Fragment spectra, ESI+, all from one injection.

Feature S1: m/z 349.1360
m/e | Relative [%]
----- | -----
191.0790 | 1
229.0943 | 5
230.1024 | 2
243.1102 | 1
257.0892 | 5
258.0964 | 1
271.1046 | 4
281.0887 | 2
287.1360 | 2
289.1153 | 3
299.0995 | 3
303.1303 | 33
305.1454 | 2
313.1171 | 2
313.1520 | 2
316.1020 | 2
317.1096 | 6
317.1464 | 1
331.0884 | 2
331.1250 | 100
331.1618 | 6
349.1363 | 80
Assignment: C17H21N2O6+; most likely C17H20N2O6 as [M+H]+. No structure assigned. (p = 0.93). tR 132 s.

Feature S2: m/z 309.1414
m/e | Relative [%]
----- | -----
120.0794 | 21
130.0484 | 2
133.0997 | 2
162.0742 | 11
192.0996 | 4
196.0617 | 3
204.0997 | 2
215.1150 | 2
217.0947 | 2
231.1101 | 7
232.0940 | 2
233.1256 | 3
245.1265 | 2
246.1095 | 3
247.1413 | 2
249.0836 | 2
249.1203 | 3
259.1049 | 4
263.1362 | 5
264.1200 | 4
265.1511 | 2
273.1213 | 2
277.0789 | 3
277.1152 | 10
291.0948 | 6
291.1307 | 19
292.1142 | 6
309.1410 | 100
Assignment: C15H21N2O5+; most likely C15H20N2O5 as [M+H]+. No structure assigned. (p = 0.95). tR 142 s.

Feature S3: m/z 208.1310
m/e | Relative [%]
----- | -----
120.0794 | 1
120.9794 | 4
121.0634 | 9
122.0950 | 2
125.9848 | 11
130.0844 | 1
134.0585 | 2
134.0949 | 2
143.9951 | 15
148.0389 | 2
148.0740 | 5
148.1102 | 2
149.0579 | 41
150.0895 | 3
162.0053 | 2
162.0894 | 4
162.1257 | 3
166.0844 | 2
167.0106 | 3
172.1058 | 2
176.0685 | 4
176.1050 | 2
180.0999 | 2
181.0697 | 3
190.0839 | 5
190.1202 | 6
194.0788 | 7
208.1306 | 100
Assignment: Composition C12H18NO2+; not identified further. (p = 0.97). tR 130 s.

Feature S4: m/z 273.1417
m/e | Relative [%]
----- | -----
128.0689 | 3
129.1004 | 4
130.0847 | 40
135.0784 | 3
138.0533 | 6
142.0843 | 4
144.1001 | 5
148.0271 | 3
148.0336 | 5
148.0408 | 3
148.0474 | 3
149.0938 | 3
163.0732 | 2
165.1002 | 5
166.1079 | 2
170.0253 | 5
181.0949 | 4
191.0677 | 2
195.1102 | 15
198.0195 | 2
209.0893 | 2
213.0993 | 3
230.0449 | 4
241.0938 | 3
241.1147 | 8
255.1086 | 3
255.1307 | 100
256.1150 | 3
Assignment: C12H21N2O5+; most likely C12H20N2O5 as [M+H]+. No structure assigned. Class: Carboxylic acids and derivatives. (p = 0.85). tR 140 s.

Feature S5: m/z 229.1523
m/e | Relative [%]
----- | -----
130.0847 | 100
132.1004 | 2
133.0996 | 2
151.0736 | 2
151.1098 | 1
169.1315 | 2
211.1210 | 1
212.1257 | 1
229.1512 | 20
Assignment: C11H21N2O3+; most likely C11H20N2O3 as [M+H]+. No structure assigned. Class: Carboxylic acids and derivatives. (p = 0.83). tR 138 s.

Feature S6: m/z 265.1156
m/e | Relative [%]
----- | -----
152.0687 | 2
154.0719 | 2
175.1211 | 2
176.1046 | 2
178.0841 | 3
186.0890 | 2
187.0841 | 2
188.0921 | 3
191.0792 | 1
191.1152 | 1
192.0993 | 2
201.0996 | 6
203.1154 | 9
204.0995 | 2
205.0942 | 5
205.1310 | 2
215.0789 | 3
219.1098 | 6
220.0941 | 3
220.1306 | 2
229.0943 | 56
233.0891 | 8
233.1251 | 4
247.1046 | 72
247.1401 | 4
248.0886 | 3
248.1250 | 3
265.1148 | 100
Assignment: Composition C13H17N2O4+; not identified further. (p = 1.00). tR 133 s.

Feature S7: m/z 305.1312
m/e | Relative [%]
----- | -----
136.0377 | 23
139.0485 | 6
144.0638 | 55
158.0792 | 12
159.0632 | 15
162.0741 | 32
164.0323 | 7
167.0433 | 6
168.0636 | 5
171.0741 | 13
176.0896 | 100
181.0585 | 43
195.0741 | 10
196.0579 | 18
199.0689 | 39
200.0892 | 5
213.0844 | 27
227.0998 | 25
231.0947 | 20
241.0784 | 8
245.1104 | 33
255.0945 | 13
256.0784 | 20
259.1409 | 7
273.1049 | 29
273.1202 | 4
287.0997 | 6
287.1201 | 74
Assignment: C12H21N2O7+; most likely C12H20N2O7 as [M+H]+. No structure assigned. Class: Carboxylic acids and derivatives. (p = 0.96). tR 126 s.

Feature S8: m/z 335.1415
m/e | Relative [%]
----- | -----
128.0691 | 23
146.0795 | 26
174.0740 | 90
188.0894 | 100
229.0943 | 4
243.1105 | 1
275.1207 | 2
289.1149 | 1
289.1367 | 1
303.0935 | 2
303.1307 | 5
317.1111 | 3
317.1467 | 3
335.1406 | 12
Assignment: C13H23N2O8+; most likely C13H22N2O8 as [M+H]+. No structure assigned. Class: Carboxylic acids and derivatives. (p = 0.96). tR 141 s.
Ranked candidates for C13H22N2O8 [M+H]+: COC(=O)CN(CCN(CC(=O)OC)CC(=O)OC)CC(=O)O 0.31; other 0.69

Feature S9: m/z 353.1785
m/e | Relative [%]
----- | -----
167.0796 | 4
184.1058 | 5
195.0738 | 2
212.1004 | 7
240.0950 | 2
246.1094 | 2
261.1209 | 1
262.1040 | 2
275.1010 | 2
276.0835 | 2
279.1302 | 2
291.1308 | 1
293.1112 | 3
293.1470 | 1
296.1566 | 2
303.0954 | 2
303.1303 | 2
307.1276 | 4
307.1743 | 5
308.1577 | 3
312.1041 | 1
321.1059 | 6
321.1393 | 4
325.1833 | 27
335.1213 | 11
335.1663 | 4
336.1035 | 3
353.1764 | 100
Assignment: Composition C16H25N4O5+; not identified further. (p = 1.00). tR 141 s.

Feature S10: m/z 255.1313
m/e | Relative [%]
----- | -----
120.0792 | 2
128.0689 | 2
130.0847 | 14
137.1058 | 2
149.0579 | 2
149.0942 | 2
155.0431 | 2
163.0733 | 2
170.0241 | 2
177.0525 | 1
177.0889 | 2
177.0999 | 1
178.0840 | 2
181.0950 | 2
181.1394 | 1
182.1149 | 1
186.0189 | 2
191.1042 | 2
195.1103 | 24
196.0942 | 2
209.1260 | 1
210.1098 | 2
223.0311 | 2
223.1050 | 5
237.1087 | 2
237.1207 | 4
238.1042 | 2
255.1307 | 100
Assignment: Composition C12H19N2O4+; not identified further. (p = 0.99). tR 138 s.

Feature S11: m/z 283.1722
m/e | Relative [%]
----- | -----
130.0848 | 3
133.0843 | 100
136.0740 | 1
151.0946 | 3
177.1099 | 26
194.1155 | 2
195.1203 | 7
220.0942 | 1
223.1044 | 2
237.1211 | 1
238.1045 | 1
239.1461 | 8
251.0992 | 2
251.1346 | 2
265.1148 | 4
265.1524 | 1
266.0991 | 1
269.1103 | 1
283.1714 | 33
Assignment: [M+H]+ of C12H26O7: Hexaethylene glycol, OCCOCCOCCOCCOCCOCCO. Class: Organooxygen compounds. (p = 0.95). tR 137 s.
Ranked candidates for C12H26O7 [M+H]+: Hexaethylene glycol, OCCOCCOCCOCCOCCOCCO 0.95; other 0.05

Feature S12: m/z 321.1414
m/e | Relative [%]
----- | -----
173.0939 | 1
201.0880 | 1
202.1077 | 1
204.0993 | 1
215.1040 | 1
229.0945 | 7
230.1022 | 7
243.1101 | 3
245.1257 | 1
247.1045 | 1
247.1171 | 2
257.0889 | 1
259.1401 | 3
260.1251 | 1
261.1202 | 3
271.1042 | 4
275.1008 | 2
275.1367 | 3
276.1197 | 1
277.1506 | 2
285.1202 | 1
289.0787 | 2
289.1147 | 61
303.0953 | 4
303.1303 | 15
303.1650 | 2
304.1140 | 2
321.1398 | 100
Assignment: Composition C16H21N2O5+; not identified further. (p = 1.00). tR 135 s.

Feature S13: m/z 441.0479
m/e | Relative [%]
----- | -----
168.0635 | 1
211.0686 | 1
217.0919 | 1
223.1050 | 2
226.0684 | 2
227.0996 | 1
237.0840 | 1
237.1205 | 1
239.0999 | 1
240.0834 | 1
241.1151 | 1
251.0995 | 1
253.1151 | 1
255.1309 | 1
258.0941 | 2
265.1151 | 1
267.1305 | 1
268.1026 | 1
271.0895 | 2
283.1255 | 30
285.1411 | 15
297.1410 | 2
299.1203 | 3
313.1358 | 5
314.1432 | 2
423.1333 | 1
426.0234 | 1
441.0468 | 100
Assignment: No confident match or formula. tR 134 s.

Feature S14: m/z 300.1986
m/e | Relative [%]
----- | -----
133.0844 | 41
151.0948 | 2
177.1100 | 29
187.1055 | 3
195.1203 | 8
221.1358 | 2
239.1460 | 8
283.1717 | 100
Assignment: [M+NH4]+ of C12H26O7: Hexaethylene glycol, OCCOCCOCCOCCOCCOCCO. Class: Organooxygen compounds. (p = 0.96). tR 137 s.
Ranked candidates for C12H26O7 [M+NH4]+: Hexaethylene glycol, OCCOCCOCCOCCOCCOCCO 0.96; other 0.04

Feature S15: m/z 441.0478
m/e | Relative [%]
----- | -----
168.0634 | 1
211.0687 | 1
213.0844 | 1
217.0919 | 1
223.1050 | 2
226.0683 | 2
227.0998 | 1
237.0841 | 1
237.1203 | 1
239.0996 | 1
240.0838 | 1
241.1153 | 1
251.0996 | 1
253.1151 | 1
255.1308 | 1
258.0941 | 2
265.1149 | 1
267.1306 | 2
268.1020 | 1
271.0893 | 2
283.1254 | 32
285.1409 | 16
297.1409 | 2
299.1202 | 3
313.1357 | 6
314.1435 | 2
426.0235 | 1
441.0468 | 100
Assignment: No confident match or formula. tR 128 s.

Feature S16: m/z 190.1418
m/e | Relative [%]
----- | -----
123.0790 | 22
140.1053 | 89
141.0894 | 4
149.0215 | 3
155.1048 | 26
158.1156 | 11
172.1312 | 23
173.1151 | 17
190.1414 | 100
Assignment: Composition C9H20NO3+; not identified further. (p = 0.99). tR 133 s.

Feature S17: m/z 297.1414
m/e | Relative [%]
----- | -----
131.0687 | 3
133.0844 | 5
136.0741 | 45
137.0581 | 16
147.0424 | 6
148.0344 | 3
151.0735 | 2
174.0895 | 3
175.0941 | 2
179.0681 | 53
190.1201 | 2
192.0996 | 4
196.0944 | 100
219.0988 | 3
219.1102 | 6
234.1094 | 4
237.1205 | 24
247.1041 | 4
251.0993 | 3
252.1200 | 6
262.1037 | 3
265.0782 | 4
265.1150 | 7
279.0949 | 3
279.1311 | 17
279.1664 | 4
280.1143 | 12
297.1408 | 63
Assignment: C14H21N2O5+; most likely C14H20N2O5 as [M+H]+. No structure assigned. Class: Carboxylic acids and derivatives. (p = 0.97). tR 142 s.

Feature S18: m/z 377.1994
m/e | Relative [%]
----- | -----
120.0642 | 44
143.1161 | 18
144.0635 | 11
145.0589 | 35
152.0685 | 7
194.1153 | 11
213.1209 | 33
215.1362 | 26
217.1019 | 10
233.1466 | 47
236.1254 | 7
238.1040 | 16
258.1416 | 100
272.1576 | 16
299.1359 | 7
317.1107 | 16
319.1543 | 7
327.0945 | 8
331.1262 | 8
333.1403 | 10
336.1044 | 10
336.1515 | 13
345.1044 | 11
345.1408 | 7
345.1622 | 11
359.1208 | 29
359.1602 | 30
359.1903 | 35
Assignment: C15H29N4O7+; most likely C15H28N4O7 as [M+H]+. No structure assigned. (p = 0.98). tR 136 s.

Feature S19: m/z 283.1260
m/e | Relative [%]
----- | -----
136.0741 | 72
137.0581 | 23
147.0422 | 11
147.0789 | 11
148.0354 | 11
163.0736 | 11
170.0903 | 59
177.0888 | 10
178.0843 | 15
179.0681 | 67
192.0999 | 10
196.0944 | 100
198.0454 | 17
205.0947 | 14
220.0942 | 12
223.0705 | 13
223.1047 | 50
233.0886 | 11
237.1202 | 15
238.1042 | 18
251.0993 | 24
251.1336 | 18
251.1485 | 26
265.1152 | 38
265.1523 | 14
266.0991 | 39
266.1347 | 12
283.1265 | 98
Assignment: Composition C13H19N2O5+; not identified further. Class: Carboxylic acids and derivatives. (p = 1.00) Possibly an in-source product of S13. tR 131 s.

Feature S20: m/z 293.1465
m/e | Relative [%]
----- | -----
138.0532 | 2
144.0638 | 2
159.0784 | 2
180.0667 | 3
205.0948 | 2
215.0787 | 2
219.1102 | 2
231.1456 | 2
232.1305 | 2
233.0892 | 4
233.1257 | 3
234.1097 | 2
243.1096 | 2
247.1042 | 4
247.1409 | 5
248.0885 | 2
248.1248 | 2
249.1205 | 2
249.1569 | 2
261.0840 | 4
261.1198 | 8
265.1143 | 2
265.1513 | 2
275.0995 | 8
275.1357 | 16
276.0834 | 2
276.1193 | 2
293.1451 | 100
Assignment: Composition C15H21N2O4+; not identified further. (p = 0.97). tR 130 s.

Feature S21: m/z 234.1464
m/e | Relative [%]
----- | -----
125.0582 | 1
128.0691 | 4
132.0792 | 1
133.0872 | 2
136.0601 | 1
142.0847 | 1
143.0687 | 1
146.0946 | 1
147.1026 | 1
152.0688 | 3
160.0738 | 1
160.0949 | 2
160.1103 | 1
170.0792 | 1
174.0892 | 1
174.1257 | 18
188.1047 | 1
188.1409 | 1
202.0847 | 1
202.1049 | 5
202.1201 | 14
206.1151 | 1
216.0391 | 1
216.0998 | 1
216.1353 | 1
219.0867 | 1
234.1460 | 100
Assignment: Composition C14H20NO2+; not identified further. (p = 0.99). tR 133 s.

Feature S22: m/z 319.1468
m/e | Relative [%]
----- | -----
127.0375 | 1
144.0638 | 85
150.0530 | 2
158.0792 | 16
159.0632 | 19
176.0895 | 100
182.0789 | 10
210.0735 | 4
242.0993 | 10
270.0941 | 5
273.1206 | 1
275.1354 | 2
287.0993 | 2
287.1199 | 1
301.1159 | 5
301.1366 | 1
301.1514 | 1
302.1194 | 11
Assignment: C13H23N2O7+; most likely C13H22N2O7 as [M+H]+. No structure assigned. Class: Carboxylic acids and derivatives. (p = 0.86). tR 129 s.
Ranked candidates for C13H22N2O7 [M+H]+: COC(=O)CCC(NC(=O)CCC(N)C(=O)OC)C(=O)OC 0.47; other 0.53

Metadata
Instrument: Orbitrap Fusion
Study design: Interlaboratory comparison of LC-MS profiling of marine dissolved organic matter and algal extracts. Samples include algal extract alone, a marine DOM matrix, and mixtures of algal extract with the matrix at different proportions.
Preparation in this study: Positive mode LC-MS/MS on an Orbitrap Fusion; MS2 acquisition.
Method: positive mode, MS2, Orbitrap Fusion
Data set: DOM Interlab-LCMS 2021 - lab20
Tags: Marine DOM, algal extracts, interlab study
